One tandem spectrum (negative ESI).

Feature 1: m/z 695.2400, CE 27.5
{peak(59.014, 4) / peak(123.045, 64) "C7H7O2-" / peak(124.049, 3) / peak(131.071, 4) / peak(153.056, 100) "C8H9O3-" / peak(154.059, 4) / peak(293.124, 10) "C12H21O8-" / peak(357.119, 23) "C16H21O9-" / peak(358.123, 2)}
Annotation: Level 4: C29H43O19-.

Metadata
Species named by the depositors: Bassia scoparia
Acquired on: Q Exactive
Title: Reference metabolome of Bassia scoparia, several tissues, redundant spectra removed
